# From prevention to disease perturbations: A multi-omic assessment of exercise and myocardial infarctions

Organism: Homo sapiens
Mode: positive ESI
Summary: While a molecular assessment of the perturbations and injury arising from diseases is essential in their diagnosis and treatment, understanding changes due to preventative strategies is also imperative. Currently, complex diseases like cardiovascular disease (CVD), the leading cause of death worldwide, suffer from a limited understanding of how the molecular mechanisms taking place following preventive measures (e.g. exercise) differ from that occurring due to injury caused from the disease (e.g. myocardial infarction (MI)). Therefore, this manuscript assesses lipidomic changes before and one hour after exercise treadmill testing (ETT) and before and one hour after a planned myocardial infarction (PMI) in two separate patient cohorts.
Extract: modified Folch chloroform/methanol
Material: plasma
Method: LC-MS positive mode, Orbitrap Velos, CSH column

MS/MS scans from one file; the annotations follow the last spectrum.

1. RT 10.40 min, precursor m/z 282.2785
strong (>30%): 282.279 [precursor] 247.242 [C18H31+ (H2O + NH3 lost)] 265.252 [C18H33O+ (NH3 lost)]
medium (5-30%): 97.101 [C7H13+ (C11H23NO lost)] 135.117 [C10H15+ (C8H21NO lost)] 114.091 [C6H12NO+ (C12H24 lost)] 149.132 [C11H17+ (C7H19NO lost)] 111.117 [C8H15+ (C10H21NO lost)] 128.107 [C7H14NO+ (C11H22 lost)] 95.085 [C7H11+ (C11H25NO lost)] 109.101 [C8H13+ (C10H23NO lost)] 163.148 121.101 [C9H13+ (C9H23NO lost)] 142.123 [C8H16NO+ (C10H20 lost)]
2. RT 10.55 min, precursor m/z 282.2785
strong (>30%): 282.279 [precursor] 247.242 [C18H31+ (H2O + NH3 lost)] 265.253 [C18H33O+ (NH3 lost)]
medium (5-30%): 97.101 [C7H13+ (C11H23NO lost)] 135.117 [C10H15+ (C8H21NO lost)] 149.132 [C11H17+ (C7H19NO lost)] 114.091 [C6H12NO+ (C12H24 lost)] 111.117 [C8H15+ (C10H21NO lost)] 128.107 [C7H14NO+ (C11H22 lost)] 95.085 [C7H11+ (C11H25NO lost)] 121.101 [C9H13+ (C9H23NO lost)] 109.101 [C8H13+ (C10H23NO lost)] 163.148 142.123 [C8H16NO+ (C10H20 lost)]
3. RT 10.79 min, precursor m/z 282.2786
strong (>30%): 282.279 [precursor] 247.242 [C18H31+ (H2O + NH3 lost)] 265.253 [C18H33O+ (NH3 lost)]
medium (5-30%): 97.101 [C7H13+ (C11H23NO lost)] 135.117 [C10H15+ (C8H21NO lost)] 114.091 [C6H12NO+ (C12H24 lost)] 149.133 [C11H17+ (C7H19NO lost)] 111.117 [C8H15+ (C10H21NO lost)] 128.107 [C7H14NO+ (C11H22 lost)] 95.085 [C7H11+ (C11H25NO lost)] 121.101 [C9H13+ (C9H23NO lost)] 163.148 109.101 [C8H13+ (C10H23NO lost)] 142.123 [C8H16NO+ (C10H20 lost)]
4. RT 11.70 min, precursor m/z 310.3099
strong (>30%): 293.283 [C20H37O+ (NH3 lost)] 275.270
medium (5-30%): 212.153
weak (<5%): 226.201 240.224 184.196 254.257 135.145 170.183 149.152 198.187 177.171 163.156
5. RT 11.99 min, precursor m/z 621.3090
strong (>30%): 621.310 [precursor]
medium (5-30%): 433.154 [C19H31O7P2+ (C14H20 lost)] 509.185 [C25H35O7P2+ (C8H16 lost)] 271.206 [C19H27O+] 279.115 [C15H20O3P+] 453.123 [C21H27O7P2+ (C12H24 lost)] 223.052 [C11H12O3P+] 335.177 [C19H28O3P+] 215.143 [C15H19O+] 510.188
weak (<5%): 377.091 [C15H23O7P2+] 434.157 565.248 [C29H43O7P2+ (C4H8 lost)] 159.080 [C11H11O+]

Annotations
1 (282.2785): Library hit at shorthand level: FA 18:1 amide | C18H35NO | [M+H]+.
2 (282.2785): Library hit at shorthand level: FA 18:1 amide | C18H35NO | [M+H]+.
3 (282.2786): FA 18:1 amide, C18H35NO, [M+H]+ (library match).
4 (310.3099): The ion is C20H40NO+.
5 (621.3090): Ion C33H51O7P2+, likely [M+H]+ of C33H50O7P2; structure open.
Ranked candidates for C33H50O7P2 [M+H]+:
  CC(C)(C)c1ccc(OP2OCC3(CO2)COP(=O)(Oc2ccc(C(C)(C)C)cc2C(C)(C)C)OC3)c(C(C)(C)C)c1 30%
  CC(C)(C)c1ccc(OP2(=O)OCC3(CO2)COP(=O)(c2ccc(C(C)(C)C)cc2C(C)(C)C)OC3)c(C(C)(C)C)c1 (in silico) 4%
  not listed 66%
